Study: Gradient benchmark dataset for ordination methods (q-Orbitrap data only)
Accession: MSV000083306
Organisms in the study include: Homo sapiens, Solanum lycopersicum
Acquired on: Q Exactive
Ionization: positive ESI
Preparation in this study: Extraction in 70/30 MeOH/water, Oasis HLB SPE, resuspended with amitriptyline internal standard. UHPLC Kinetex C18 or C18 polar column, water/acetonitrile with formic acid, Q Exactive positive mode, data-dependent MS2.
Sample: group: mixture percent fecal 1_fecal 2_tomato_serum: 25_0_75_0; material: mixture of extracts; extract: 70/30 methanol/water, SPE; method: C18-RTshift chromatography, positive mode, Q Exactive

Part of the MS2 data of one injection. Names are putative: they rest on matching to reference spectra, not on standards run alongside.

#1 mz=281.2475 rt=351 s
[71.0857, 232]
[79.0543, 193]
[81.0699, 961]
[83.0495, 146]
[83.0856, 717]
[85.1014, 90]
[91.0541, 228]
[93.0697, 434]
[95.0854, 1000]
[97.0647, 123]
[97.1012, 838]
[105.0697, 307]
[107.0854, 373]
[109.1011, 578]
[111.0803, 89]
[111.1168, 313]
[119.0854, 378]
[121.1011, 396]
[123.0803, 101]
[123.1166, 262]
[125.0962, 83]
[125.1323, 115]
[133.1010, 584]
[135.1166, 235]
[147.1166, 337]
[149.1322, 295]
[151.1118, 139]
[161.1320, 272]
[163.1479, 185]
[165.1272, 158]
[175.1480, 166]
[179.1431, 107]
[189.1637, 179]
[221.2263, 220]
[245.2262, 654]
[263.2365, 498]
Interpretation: Ion formula C18H33O2+; adduct and structure open. Likely class: Fatty Acyls.
Peak assignments: 71.0857 = C5H11+; 79.0543 = C6H7+; 81.0699 = C6H9+; 83.0495 = C5H7O+; 83.0856 = C6H11+; 85.1014 = C6H13+; 91.0541 = C7H7+; 93.0697 = C7H9+; 95.0854 = C7H11+; 97.0647 = C6H9O+; 97.1012 = C7H13+; 105.0697 = C8H9+; 107.0854 = C8H11+; 109.1011 = C8H13+; 111.0803 = C7H11O+; 111.1168 = C8H15+; 119.0854 = C9H11+; 123.0803 = C8H11O+; 125.0962 = C8H13O+; 125.1323 = C9H17+; 149.1322 = C11H17+; 151.1118 = C10H15O+; 163.1479 = C12H19+; 165.1272 = C11H17O+; 179.1431 = C12H19O+; 221.2263 = C16H29+; 245.2262 = C18H29+; 263.2365 = C18H31O+

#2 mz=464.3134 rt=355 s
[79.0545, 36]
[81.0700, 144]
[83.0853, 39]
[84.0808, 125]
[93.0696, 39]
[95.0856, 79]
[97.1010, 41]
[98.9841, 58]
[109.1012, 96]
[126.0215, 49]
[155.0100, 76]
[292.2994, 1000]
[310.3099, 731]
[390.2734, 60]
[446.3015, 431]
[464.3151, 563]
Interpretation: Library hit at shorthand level: LPE O-18:2 | C23H46NO6P | [M+H]+.
Peak assignments: 79.0545 = C6H7+; 81.0700 = C6H9+; 83.0853 = C6H11+; 84.0808 = C5H10N+; 93.0696 = C7H9+; 95.0856 = C7H11+; 97.1010 = C7H13+; 98.9841 = H4O4P+; 109.1012 = C8H13+; 155.0100 = C3H8O5P+; 292.2994 = C20H38N+; 310.3099 = C20H40NO+; 446.3015 = C23H45NO5P+; 464.3151 = C23H47NO6P+ precursor

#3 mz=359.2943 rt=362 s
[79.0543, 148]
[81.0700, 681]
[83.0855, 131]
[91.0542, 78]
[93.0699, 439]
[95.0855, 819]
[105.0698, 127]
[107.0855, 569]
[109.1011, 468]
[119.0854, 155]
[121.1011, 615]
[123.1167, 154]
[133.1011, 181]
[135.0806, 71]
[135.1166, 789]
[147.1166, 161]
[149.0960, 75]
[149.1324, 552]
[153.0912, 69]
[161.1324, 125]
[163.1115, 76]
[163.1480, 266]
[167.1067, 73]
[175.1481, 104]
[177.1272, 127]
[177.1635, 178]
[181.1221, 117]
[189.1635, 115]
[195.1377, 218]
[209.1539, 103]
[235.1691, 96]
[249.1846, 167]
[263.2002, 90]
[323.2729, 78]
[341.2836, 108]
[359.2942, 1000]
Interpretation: Neutral formula C24H40O3 ([M+H-H2O]+); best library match Lithocholic acid, SMILES CC(CCC(=O)O)C1CCC2C3CCC4CC(O)CCC4(C)C3CCC12C. A positional isomer or stereoisomer could give the same spectrum.
Peak assignments: 79.0543 = C6H7+; 81.0700 = C6H9+; 83.0855 = C6H11+; 93.0699 = C7H9+; 95.0855 = C7H11+; 105.0698 = C8H9+; 107.0855 = C8H11+; 109.1011 = C8H13+; 119.0854 = C9H11+; 135.0806 = C9H11O+; 149.0960 = C10H13O+; 149.1324 = C11H17+; 153.0912 = C9H13O2+; 161.1324 = C12H17+; 163.1115 = C11H15O+; 163.1480 = C12H19+; 167.1067 = C10H15O2+; 175.1481 = C13H19+; 177.1272 = C12H17O+; 177.1635 = C13H21+; 181.1221 = C11H17O2+; 189.1635 = C14H21+; 195.1377 = C12H19O2+; 209.1539 = C13H21O2+; 235.1691 = C15H23O2+; 249.1846 = C16H25O2+; 263.2002 = C17H27O2+; 341.2836 = C24H37O+; 359.2942 = C24H39O2+ precursor

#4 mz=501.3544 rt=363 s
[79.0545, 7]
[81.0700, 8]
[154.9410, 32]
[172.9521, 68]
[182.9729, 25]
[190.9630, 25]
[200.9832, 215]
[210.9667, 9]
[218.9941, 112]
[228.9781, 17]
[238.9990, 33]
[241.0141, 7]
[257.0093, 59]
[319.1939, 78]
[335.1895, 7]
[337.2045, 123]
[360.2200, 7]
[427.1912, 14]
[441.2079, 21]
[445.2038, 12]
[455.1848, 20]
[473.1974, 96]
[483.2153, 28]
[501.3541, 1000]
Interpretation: No confident match or formula.

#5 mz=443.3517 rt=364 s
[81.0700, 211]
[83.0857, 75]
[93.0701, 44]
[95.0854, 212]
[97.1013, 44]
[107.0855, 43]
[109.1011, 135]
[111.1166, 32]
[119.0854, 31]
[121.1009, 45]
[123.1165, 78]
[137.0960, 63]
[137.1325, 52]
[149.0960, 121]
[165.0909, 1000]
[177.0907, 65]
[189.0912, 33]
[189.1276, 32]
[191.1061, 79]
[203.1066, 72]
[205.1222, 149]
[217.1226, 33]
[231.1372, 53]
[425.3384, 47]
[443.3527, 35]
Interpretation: Ion formula C29H47O3+; adduct and structure open.
Peak assignments: 81.0700 = C6H9+; 83.0857 = C6H11+; 93.0701 = C7H9+; 95.0854 = C7H11+; 97.1013 = C7H13+; 107.0855 = C8H11+; 109.1011 = C8H13+; 137.0960 = C9H13O+; 137.1325 = C10H17+; 149.0960 = C10H13O+; 165.0909 = C10H13O2+; 177.0907 = C11H13O2+; 191.1061 = C12H15O2+; 203.1066 = C13H15O2+; 205.1222 = C13H17O2+; 231.1372 = C15H19O2+; 443.3527 = C29H47O3+ precursor

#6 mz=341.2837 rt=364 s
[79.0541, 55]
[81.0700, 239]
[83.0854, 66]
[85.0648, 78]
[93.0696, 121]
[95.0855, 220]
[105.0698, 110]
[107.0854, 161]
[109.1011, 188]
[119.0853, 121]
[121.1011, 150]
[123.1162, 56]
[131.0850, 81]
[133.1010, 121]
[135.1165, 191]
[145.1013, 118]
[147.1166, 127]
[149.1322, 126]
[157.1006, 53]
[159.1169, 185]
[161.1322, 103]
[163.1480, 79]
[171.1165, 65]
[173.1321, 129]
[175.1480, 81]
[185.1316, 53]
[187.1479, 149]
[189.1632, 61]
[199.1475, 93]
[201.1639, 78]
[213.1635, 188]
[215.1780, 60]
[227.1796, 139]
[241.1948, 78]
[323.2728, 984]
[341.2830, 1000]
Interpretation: Ion formula C24H37O+; adduct and structure open. Likely class: Steroids and steroid derivatives.
Peak assignments: 79.0541 = C6H7+; 81.0700 = C6H9+; 83.0854 = C6H11+; 85.0648 = C5H9O+; 93.0696 = C7H9+; 95.0855 = C7H11+; 105.0698 = C8H9+; 107.0854 = C8H11+; 109.1011 = C8H13+; 119.0853 = C9H11+; 131.0850 = C10H11+; 145.1013 = C11H13+; 149.1322 = C11H17+; 157.1006 = C12H13+; 159.1169 = C12H15+; 161.1322 = C12H17+; 163.1480 = C12H19+; 171.1165 = C13H15+; 173.1321 = C13H17+; 175.1480 = C13H19+; 185.1316 = C14H17+; 187.1479 = C14H19+; 189.1632 = C14H21+; 199.1475 = C15H19+; 201.1639 = C15H21+; 213.1635 = C16H21+; 227.1796 = C17H23+; 241.1948 = C18H25+; 323.2728 = C24H35+; 341.2830 = C24H37O+ precursor
Structure candidates, most likely first: CC(CCC=O)C1CCC2C3CCC4CC(O)CCC4(C)C3=CCC12C as [M+H-H2O]+ 4%; CC(=O)CCCC1CCC2C3CC=C4CC(O)CCC4(C)C3CCC12C as [M+H-H2O]+ 3%; Lithocholic acid, CC(CCC(=O)O)C1CCC2C3CCC4CC(O)CCC4(C)C3CCC12C as [M+H-2H2O]+ 3%; not listed 90%

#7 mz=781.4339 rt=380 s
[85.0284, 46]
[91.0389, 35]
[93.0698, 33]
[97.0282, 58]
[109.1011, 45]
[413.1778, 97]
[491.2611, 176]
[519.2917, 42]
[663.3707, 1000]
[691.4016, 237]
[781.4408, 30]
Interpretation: No annotation.

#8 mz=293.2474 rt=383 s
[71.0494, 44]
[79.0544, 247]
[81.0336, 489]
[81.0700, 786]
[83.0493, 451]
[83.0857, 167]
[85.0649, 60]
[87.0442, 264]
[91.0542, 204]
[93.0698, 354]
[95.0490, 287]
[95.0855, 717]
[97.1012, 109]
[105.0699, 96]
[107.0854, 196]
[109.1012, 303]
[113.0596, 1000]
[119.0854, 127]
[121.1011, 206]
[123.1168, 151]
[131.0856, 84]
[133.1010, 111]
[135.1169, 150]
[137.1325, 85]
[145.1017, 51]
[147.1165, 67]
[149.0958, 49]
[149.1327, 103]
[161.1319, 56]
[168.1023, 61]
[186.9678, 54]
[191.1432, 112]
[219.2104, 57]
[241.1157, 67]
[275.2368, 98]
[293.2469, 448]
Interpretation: Ion formula C19H33O2+; adduct and structure open.
Peak assignments: 71.0494 = C4H7O+; 79.0544 = C6H7+; 81.0336 = C5H5O+; 81.0700 = C6H9+; 83.0493 = C5H7O+; 83.0857 = C6H11+; 85.0649 = C5H9O+; 87.0442 = C4H7O2+; 91.0542 = C7H7+; 93.0698 = C7H9+; 95.0490 = C6H7O+; 95.0855 = C7H11+; 97.1012 = C7H13+; 105.0699 = C8H9+; 107.0854 = C8H11+; 109.1012 = C8H13+; 113.0596 = C6H9O2+; 119.0854 = C9H11+; 131.0856 = C10H11+; 137.1325 = C10H17+; 145.1017 = C11H13+; 149.0958 = C10H13O+; 149.1327 = C11H17+; 161.1319 = C12H17+; 191.1432 = C13H19O+; 219.2104 = C16H27+; 275.2368 = C19H31O+; 293.2469 = C19H33O2+ precursor
Structure candidates for C19H32O2 [M+H]+, most likely first: 1-hydroxynonadeca-2,5,10-trien-4-one, CCCCCCCCC=CCCCC=CC(=O)C=CCO 8%; not listed 92%

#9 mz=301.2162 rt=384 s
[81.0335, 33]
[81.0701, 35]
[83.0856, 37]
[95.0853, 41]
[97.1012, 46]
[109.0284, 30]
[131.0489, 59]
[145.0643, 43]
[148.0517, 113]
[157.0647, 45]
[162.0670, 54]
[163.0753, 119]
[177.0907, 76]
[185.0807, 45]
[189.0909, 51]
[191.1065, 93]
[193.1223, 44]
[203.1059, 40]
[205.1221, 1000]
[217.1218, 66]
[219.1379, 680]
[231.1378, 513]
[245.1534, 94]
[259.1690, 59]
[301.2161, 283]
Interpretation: Ion formula C20H29O2+; adduct and structure open.
Peak assignments: 95.0853 = C7H11+; 97.1012 = C7H13+; 131.0489 = C9H7O+; 145.0643 = C10H9O+; 148.0517 = C9H8O2+•; 157.0647 = C11H9O+; 163.0753 = C10H11O2+; 177.0907 = C11H13O2+; 189.0909 = C12H13O2+; 191.1065 = C12H15O2+; 193.1223 = C12H17O2+; 203.1059 = C13H15O2+; 205.1221 = C13H17O2+; 217.1218 = C14H17O2+; 219.1379 = C14H19O2+; 231.1378 = C15H19O2+; 245.1534 = C16H21O2+; 259.1690 = C17H23O2+; 301.2161 = C20H29O2+ precursor

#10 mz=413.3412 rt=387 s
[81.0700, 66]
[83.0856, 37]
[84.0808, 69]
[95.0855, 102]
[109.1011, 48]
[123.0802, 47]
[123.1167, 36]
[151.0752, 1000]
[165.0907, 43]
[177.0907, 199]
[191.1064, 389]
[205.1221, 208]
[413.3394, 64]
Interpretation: Ion formula C28H45O2+; adduct and structure open. Likely class: Prenol lipids.
Peak assignments: 81.0700 = C6H9+; 95.0855 = C7H11+; 109.1011 = C8H13+; 123.0802 = C8H11O+; 151.0752 = C9H11O2+; 165.0907 = C10H13O2+; 177.0907 = C11H13O2+; 191.1064 = C12H15O2+; 205.1221 = C13H17O2+; 413.3394 = C28H45O2+ precursor

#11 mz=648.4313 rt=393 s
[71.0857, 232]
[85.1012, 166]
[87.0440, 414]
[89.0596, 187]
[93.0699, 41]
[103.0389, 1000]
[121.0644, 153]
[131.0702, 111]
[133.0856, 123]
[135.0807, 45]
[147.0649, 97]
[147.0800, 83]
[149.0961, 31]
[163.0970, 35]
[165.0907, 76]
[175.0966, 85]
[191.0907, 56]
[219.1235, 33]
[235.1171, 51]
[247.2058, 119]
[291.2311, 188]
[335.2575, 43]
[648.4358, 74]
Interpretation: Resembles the [M+NH4]+ spectrum of Nonoxynol-9 (CCCCCCCCCc1ccc(OCCOCCOCCOCCOCCOCCOCCOCCOCCO)cc1, m/z 634.4525); the precursor differs by +O -H2. That gives C33H58O11 ([M+NH4]+). Most simply CH2 oxidized to a carbonyl, position undetermined. The formula is firmer than the structure.
Peak assignments: 71.0857 = C5H11+; 85.1012 = C6H13+; 87.0440 = C4H7O2+; 89.0596 = C4H9O2+; 93.0699 = C7H9+; 103.0389 = C4H7O3+; 121.0644 = C8H9O+; 131.0702 = C6H11O3+; 135.0807 = C9H11O+; 147.0649 = C6H11O4+; 147.0800 = C10H11O+; 149.0961 = C10H13O+; 165.0907 = C10H13O2+; 175.0966 = C8H15O4+; 191.0907 = C8H15O5+; 235.1171 = C10H19O6+; 247.2058 = C17H27O+; 291.2311 = C19H31O2+; 335.2575 = C21H35O3+; 648.4358 = C33H62NO11+ precursor

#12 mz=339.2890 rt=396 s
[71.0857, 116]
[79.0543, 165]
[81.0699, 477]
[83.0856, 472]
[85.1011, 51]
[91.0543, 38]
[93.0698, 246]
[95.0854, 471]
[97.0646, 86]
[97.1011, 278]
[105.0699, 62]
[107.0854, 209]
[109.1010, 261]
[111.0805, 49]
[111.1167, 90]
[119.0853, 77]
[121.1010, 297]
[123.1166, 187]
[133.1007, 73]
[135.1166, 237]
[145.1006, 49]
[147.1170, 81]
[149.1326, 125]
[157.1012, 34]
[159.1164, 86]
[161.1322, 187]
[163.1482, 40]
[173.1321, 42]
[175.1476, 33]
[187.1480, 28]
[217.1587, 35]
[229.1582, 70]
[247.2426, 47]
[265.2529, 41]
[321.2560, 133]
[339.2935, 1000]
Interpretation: Unknown.

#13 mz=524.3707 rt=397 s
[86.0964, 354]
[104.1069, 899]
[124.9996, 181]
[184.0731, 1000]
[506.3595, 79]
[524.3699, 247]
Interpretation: LPC 18:0, C26H54NO7P, [M+H]+; lysophosphatidylcholine by its class-specific fragments. Branching and the place of the chain on the backbone are not determined.
Peak assignments: 86.0964 = C5H12N+; 104.1069 = C5H14NO+; 124.9996 = C2H6O4P+; 184.0731 = C5H15NO4P+; 506.3595 = C26H53NO6P+; 524.3699 = C26H55NO7P+ precursor

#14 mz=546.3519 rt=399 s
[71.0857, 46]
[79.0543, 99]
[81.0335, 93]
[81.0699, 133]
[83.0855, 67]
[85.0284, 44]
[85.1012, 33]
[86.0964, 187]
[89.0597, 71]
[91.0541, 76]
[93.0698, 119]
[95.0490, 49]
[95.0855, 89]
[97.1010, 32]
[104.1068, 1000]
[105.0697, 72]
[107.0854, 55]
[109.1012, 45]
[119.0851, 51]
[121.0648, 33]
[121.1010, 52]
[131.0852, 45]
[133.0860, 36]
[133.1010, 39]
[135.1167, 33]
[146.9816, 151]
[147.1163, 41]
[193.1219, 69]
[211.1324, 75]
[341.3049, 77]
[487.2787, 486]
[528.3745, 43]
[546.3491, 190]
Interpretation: [M+Na]+ of C26H54NO7P. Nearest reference: LPC 18:0; the fit is partial. Branching and the place of the chain on the backbone are not determined.
Peak assignments: 86.0964 = C5H12N+; 104.1068 = C5H14NO+; 121.0648 = C8H9O+; 146.9816 = C2H5NaO4P+; 341.3049 = C21H41O3+; 487.2787 = C23H45NaO7P+; 546.3491 = C26H54NNaO7P+ precursor

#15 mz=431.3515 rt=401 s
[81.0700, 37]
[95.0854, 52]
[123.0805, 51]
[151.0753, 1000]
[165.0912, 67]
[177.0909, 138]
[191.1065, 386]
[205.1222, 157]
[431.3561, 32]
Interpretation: Ion formula C28H47O3+; adduct and structure open.
Peak assignments: 95.0854 = C7H11+; 123.0805 = C8H11O+; 151.0753 = C9H11O2+; 165.0912 = C10H13O2+; 177.0909 = C11H13O2+; 191.1065 = C12H15O2+; 205.1222 = C13H17O2+; 431.3561 = C28H47O3+ precursor

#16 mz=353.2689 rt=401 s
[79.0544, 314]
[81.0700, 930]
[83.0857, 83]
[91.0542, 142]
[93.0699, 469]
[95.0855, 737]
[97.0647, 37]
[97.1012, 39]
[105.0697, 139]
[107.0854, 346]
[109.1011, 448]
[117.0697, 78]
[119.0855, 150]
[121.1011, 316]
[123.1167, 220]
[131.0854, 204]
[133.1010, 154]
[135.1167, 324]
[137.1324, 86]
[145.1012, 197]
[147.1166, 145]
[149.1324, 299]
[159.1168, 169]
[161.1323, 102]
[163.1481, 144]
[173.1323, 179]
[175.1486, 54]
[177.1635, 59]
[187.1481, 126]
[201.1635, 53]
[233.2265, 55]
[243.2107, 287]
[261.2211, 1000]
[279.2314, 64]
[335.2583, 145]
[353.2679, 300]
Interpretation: Lipid MG 18:3 (C21H36O4, [M+H]+); chains and positions are not fixed.
Peak assignments: 79.0544 = C6H7+; 81.0700 = C6H9+; 83.0857 = C6H11+; 91.0542 = C7H7+; 93.0699 = C7H9+; 95.0855 = C7H11+; 105.0697 = C8H9+; 107.0854 = C8H11+; 109.1011 = C8H13+; 117.0697 = C9H9+; 119.0855 = C9H11+; 131.0854 = C10H11+; 137.1324 = C10H17+; 145.1012 = C11H13+; 149.1324 = C11H17+; 159.1168 = C12H15+; 161.1323 = C12H17+; 163.1481 = C12H19+; 173.1323 = C13H17+; 175.1486 = C13H19+; 177.1635 = C13H21+; 187.1481 = C14H19+; 233.2265 = C17H29+; 243.2107 = C18H27+; 261.2211 = C18H29O+; 279.2314 = C18H31O2+; 335.2583 = C21H35O3+; 353.2679 = C21H37O4+ precursor

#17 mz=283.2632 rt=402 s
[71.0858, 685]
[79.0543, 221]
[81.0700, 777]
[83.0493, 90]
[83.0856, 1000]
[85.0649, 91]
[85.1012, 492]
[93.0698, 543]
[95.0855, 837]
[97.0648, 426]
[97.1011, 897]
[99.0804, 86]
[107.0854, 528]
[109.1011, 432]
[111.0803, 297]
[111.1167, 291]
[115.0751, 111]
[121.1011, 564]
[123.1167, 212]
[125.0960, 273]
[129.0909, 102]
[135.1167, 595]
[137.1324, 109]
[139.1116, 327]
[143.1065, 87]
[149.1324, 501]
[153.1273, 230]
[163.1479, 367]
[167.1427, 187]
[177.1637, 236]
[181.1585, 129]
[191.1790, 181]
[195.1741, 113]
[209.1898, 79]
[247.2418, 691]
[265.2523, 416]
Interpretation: C18H34O2, [M+H]+: FA 18:1 or an isomer (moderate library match).
Peak assignments: 71.0858 = C5H11+; 79.0543 = C6H7+; 81.0700 = C6H9+; 83.0856 = C6H11+; 85.0649 = C5H9O+; 85.1012 = C6H13+; 93.0698 = C7H9+; 95.0855 = C7H11+; 97.0648 = C6H9O+; 97.1011 = C7H13+; 99.0804 = C6H11O+; 107.0854 = C8H11+; 109.1011 = C8H13+; 111.0803 = C7H11O+; 111.1167 = C8H15+; 125.0960 = C8H13O+; 137.1324 = C10H17+; 139.1116 = C9H15O+; 149.1324 = C11H17+; 167.1427 = C11H19O+; 247.2418 = C18H31+; 265.2523 = C18H33O+

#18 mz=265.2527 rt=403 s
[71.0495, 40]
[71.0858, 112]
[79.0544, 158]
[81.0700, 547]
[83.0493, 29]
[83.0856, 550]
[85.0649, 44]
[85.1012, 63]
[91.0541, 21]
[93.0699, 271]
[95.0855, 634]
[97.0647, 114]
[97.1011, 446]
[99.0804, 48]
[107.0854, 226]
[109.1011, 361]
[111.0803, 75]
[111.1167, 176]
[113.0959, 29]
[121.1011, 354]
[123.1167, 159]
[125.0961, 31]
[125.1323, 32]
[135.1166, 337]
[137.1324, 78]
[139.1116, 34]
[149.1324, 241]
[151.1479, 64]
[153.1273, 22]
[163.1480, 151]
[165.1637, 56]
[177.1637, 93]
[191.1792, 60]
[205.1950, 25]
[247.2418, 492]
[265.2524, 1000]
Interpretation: Ion formula C18H33O+; adduct and structure open. Likely class: Fatty Acyls. May be an in-source fragment of 17.
Peak assignments: 71.0495 = C4H7O+; 71.0858 = C5H11+; 79.0544 = C6H7+; 81.0700 = C6H9+; 83.0493 = C5H7O+; 83.0856 = C6H11+; 85.0649 = C5H9O+; 85.1012 = C6H13+; 93.0699 = C7H9+; 95.0855 = C7H11+; 97.0647 = C6H9O+; 97.1011 = C7H13+; 99.0804 = C6H11O+; 107.0854 = C8H11+; 109.1011 = C8H13+; 111.0803 = C7H11O+; 111.1167 = C8H15+; 113.0959 = C7H13O+; 125.0961 = C8H13O+; 125.1323 = C9H17+; 137.1324 = C10H17+; 139.1116 = C9H15O+; 149.1324 = C11H17+; 151.1479 = C11H19+; 163.1480 = C12H19+; 165.1637 = C12H21+; 177.1637 = C13H21+; 191.1792 = C14H23+; 205.1950 = C15H25+; 247.2418 = C18H31+; 265.2524 = C18H33O+ precursor
